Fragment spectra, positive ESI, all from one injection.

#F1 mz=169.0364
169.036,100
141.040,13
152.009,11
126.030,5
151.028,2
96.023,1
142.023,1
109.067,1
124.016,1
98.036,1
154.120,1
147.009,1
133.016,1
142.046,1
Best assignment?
Putatively Uric acid (C5H4N4O3, [M+H]+): O=c1[nH]c(=O)c2[nH]c(=O)[nH]c2[nH]1. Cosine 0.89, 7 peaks. RT = 0.5 min.
Peak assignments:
- 169.036: C5H5N4O3+ (precursor)
- 126.030: C4H4N3O2+ loss of HNCO
- 98.036: C3H4N3O+ loss of C2HNO2

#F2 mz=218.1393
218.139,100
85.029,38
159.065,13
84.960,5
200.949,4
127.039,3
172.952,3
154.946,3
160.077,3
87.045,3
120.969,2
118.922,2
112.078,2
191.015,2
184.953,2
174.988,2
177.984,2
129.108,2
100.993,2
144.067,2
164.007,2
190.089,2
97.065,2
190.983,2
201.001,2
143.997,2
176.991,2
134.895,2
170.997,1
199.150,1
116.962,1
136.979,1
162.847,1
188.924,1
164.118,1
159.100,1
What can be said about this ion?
Ion formula C10H20NO4+; adduct and structure open. RT = 0.8 min.
Peak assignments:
- 218.139: C10H20NO4+ (precursor)
- 159.065: C7H11O4+ loss of C3H9N
- 144.067: C6H10NO3+ loss of C4H10O
- 97.065: C6H9O+
- 87.045: C4H7O2+
- 85.029: C4H5O2+

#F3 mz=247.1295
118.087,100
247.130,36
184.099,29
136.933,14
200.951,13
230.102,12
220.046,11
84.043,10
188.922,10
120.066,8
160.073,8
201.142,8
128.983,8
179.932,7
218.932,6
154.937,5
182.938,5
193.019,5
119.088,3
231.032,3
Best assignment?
Likely formula C10H18N2O5 ([M+H]+, ion C10H19N2O5+). RT = 1.0 min.
Peak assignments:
- 247.130: C10H19N2O5+ (precursor)
- 184.099: C9H14NO3+ loss of CH5NO2
- 128.983: C4HO5+
- 120.066: C4H10NO3+
- 118.087: C5H12NO2+
Structure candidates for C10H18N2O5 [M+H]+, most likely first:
- gamma-glutamylvaline, CC(C)C(NC(=O)CCC(N)C(=O)O)C(=O)O 39%
- 2-amino-5-[[(1S)-1-carboxybutyl]amino]-5-oxopentanoic acid, CCCC(NC(=O)CCC(N)C(=O)O)C(=O)O 13%
- other 48%

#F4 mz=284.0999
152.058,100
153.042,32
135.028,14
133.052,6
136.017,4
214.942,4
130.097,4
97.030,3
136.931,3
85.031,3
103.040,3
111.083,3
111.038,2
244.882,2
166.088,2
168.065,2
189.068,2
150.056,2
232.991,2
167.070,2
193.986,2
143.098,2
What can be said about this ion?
Likely formula C10H13N5O5 ([M+H]+, ion C10H14N5O5+). RT = 1.2 min.
Peak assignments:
- 153.042: C5H5N4O2+
- 152.058: C5H6N5O+
- 133.052: C6H5N4+
Structure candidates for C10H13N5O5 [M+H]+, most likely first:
- Guanosine, Nc1nc2c(ncn2C2OC(CO)C(O)C2O)c(=O)[nH]1 41%
- other 59%

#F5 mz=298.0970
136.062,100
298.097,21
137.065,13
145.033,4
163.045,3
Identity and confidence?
[M+H]+ of C11H15N5O3S: 5'-methylthioadenosine, CSCC1OC(n2cnc3c(N)ncnc32)C(O)C1O. RT = 3.2 min.
Peak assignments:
- 298.097: C11H16N5O3S+ (precursor)
- 136.062: C5H6N5+ protonated adenine
Structure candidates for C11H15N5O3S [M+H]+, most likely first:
- 5'-methylthioadenosine, CSCC1OC(n2cnc3c(N)ncnc32)C(O)C1O 93%
- other 7%

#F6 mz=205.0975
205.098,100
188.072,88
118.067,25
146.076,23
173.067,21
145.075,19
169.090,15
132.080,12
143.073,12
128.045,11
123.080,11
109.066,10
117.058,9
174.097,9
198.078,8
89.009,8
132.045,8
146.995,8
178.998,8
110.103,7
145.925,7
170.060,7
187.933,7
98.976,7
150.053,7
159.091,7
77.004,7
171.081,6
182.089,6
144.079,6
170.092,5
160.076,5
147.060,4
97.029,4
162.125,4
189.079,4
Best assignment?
Ion formula C11H13N2O2+; adduct and structure open. RT = 3.3 min.
Peak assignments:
- 205.098: C11H13N2O2+ (precursor)
- 188.072: C11H10NO2+ loss of NH3
- 160.076: C10H10NO+ loss of CH3NO
- 143.073: C10H9N+•
- 132.045: C8H6NO+ loss of C3H7NO
- 118.067: C8H8N+ loss of C3H5NO2
- 117.058: C8H7N+•
- 109.066: C7H9O+ loss of C4H4N2O
- 97.029: C5H5O2+

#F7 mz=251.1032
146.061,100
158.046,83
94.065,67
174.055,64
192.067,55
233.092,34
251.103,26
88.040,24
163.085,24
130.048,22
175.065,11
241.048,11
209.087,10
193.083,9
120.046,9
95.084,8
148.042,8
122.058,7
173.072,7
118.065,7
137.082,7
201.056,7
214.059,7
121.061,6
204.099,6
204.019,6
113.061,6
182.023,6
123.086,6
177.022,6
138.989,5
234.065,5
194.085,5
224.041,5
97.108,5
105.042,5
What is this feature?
C12H14N2O4, [M+H]+: CC(=O)NC(CC(=O)c1ccccc1N)C(=O)O or an isomer (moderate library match). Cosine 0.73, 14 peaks. RT = 3.8 min.
Peak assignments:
- 251.103: C12H15N2O4+ (precursor)
- 233.092: C12H13N2O3+ loss of H2O
- 192.067: C10H10NO3+ loss of C2H5NO
- 174.055: C10H8NO2+ loss of C2H7NO2
- 173.072: C10H9N2O+ loss of C2H6O3
- 158.046: C6H8NO4+ loss of C6H7N
- 146.061: C9H8NO+
- 121.061: C3H9N2O3+
- 94.065: C6H8N+
- 88.040: C3H6NO2+

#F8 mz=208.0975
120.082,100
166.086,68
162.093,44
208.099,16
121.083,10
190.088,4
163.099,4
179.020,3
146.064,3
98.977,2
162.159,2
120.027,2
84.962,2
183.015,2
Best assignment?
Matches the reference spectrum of N-acetylphenylalanine. Formula C11H13NO3, ion [M+H]+, structure CC(=O)NC(Cc1ccccc1)C(=O)O. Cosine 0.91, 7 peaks. RT = 4.0 min.
Peak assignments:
- 208.099: C11H14NO3+ (precursor)
- 162.093: C10H12NO+ loss of CH2O2
- 120.082: C8H10N+ phenylalanine immonium

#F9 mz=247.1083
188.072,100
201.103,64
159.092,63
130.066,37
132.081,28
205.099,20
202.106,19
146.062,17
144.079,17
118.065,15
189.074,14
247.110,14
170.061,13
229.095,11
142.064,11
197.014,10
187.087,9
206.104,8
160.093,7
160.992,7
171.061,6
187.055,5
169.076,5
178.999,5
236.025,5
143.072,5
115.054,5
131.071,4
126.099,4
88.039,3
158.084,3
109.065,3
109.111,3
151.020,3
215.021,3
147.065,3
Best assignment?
C13H14N2O3, [M+H]+: N-Acetyltryptophan or an isomer (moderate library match). C(c1c[nH]c2ccccc12)C(N=C(C)O)C(=O)O. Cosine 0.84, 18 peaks. RT = 4.2 min.
Peak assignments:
- 247.110: C13H15N2O3+ (precursor)
- 205.099: C11H13N2O2+ loss of C2H2O
- 201.103: C12H13N2O+ loss of CH2O2
- 188.072: C11H10NO2+ loss of C2H5NO
- 187.087: C11H11N2O+ loss of C2H4O2
- 170.061: C11H8NO+ loss of C2H7NO2
- 159.092: C10H11N2+ loss of C3H4O3
- 146.062: C9H8NO+
- 132.081: C9H10N+
- 130.066: C9H8N+
- 118.065: C8H8N+
- 115.054: C9H7+
- 88.039: C3H6NO2+

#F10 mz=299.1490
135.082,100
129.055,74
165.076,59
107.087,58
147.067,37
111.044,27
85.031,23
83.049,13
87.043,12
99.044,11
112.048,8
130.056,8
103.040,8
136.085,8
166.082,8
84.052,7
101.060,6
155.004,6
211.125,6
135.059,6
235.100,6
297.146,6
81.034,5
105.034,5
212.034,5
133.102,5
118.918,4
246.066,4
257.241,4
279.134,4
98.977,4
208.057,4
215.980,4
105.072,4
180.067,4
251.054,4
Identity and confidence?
Likely formula C15H22O6 ([M+H]+, ion C15H23O6+). RT = 4.4 min.
Peak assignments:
- 165.076: C6H13O5+
- 135.082: C9H11O+
- 133.102: C10H13+
- 129.055: C6H9O3+
- 111.044: C6H7O2+
- 107.087: C8H11+
- 105.034: C7H5O+
- 103.040: C4H7O3+
- 101.060: C5H9O2+
- 99.044: C5H7O2+
- 83.049: C5H7O+
- 81.034: C5H5O+
Structure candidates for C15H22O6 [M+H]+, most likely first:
- Cc1ccc(C2OCC(O)C(C(O)C(O)CO)O2)cc1C 17%
- Cc1ccc(C2OC(CO)C(O)C(C(O)CO)O2)cc1C 8%
- Cc1ccc(C2OCC(O)C(C(O)C(O)CO)O2)c(C)c1 6%
- other 69%

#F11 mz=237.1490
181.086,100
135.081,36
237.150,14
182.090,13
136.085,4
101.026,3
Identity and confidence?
Ion formula C14H21O3+; adduct and structure open. RT = 6.3 min.
Peak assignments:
- 237.150: C14H21O3+ (precursor)
- 181.086: C10H13O3+ loss of C4H8
- 135.081: C9H11O+

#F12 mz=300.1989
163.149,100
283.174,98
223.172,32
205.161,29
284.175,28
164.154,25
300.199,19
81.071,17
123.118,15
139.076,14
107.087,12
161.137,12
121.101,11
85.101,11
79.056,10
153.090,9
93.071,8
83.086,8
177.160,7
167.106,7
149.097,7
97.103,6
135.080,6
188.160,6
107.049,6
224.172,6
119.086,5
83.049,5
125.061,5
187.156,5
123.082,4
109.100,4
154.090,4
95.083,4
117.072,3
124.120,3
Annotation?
Ion formula C16H30NO2S+; adduct and structure open. RT = 6.6 min.
Peak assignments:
- 300.199: C16H30NO2S+ (precursor)
- 283.174: C16H27O2S+ loss of NH3
- 223.172: C14H23O2+ loss of C2H7NS
- 163.149: C12H19+
- 161.137: C9H21S+
- 149.097: C10H13O+
- 139.076: C8H11O2+
- 135.080: C9H11O+
- 125.061: C7H9O2+
- 123.118: C9H15+
- 119.086: C9H11+
- 107.087: C8H11+
- 107.049: C7H7O+
- 93.071: C7H9+
- 85.101: C6H13+
- 83.086: C6H11+
- 83.049: C5H7O+
- 81.071: C6H9+
- 79.056: C6H7+

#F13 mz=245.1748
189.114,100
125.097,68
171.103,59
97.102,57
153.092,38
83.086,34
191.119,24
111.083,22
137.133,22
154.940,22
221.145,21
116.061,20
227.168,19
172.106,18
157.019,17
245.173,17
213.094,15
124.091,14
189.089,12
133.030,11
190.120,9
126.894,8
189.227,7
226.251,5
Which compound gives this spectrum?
Ion formula C13H25O4+; adduct and structure open. RT = 7.3 min.
Peak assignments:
- 245.173: C13H25O4+ (precursor)
- 189.114: C9H17O4+ loss of C4H8
- 171.103: C9H15O3+ loss of C4H10O
- 137.133: C10H17+
- 125.097: C8H13O+
- 97.102: C7H13+
- 83.086: C6H11+

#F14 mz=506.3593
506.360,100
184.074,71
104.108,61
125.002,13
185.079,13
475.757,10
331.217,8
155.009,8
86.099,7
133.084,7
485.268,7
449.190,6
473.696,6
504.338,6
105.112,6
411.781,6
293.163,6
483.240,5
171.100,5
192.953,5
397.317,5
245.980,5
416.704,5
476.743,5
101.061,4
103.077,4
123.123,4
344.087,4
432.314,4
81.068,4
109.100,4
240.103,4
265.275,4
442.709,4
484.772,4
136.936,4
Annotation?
Ion formula C26H53NO6P+; adduct and structure open. Class: Glycerophospholipids. RT = 8.3 min.
Peak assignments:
- 506.360: C26H53NO6P+ (precursor)
- 184.074: C5H15NO4P+
- 104.108: C5H14NO+
- 103.077: C5H11O2+

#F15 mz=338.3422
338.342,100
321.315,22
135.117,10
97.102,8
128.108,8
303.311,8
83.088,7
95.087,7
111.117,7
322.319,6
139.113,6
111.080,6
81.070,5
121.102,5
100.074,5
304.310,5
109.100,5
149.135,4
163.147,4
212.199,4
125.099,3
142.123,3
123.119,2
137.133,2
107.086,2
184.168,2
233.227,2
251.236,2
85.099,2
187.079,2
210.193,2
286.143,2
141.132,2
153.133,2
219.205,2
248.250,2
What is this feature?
Likely formula C22H43NO ([M+H]+, ion C22H44NO+). RT = 8.7 min.
Peak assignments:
- 338.342: C22H44NO+ (precursor)
- 321.315: C22H41O+ loss of NH3
- 142.123: C8H16NO+
- 139.113: C9H15O+
- 137.133: C10H17+
- 135.117: C10H15+
- 128.108: C7H14NO+
- 121.102: C9H13+
- 111.117: C8H15+
- 111.080: C7H11O+
- 107.086: C8H11+
- 97.102: C7H13+
- 95.087: C7H11+
- 81.070: C6H9+

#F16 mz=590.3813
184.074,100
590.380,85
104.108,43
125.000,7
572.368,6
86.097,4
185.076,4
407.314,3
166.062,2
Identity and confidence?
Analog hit: LPC 18:2 | [M+H]+ | delta +70.0419 | +C4H6O. So [M+H]+ of C30H56NO8P. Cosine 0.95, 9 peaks. RT = 8.9 min.
Peak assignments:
- 590.380: C30H57NO8P+ (precursor)
- 184.074: C5H15NO4P+
- 125.000: C2H6O4P+
- 104.108: C5H14NO+
- 86.097: C5H12N+

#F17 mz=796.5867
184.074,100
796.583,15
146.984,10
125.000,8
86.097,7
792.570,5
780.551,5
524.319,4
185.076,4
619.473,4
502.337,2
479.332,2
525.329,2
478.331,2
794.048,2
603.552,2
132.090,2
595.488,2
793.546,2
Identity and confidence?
Best ion formula, uncertain: C45H83NO8P+. RT = 9.5 min.
Peak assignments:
- 796.583: C45H83NO8P+ (precursor)
- 184.074: C5H15NO4P+
- 146.984: C4H4O4P+
- 125.000: C2H6O4P+
- 86.097: C5H12N+

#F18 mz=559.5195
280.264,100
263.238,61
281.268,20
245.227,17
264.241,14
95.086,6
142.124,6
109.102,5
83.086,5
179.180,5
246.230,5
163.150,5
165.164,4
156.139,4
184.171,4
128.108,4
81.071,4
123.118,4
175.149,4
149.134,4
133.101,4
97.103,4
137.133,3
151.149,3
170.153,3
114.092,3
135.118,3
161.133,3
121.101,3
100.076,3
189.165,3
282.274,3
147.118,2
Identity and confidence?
Ion formula C36H67N2O2+; adduct and structure open. RT = 9.8 min.
Peak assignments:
- 280.264: C18H34NO+
- 263.238: C18H31O+
- 245.227: C18H29+
- 184.171: C11H22NO+
- 179.180: C13H23+
- 165.164: C12H21+
- 163.150: C12H19+
- 156.139: C9H18NO+
- 142.124: C8H16NO+
- 128.108: C7H14NO+
- 109.102: C8H13+
- 95.086: C7H11+
- 83.086: C6H11+

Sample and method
Organism: Mus musculus
Instrument: maXis 4G
Preparation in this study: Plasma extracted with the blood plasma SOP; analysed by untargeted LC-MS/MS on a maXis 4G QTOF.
Sample metadata: group: specific-pathogen-free mouse
Title: Nobel twin study blood plasma
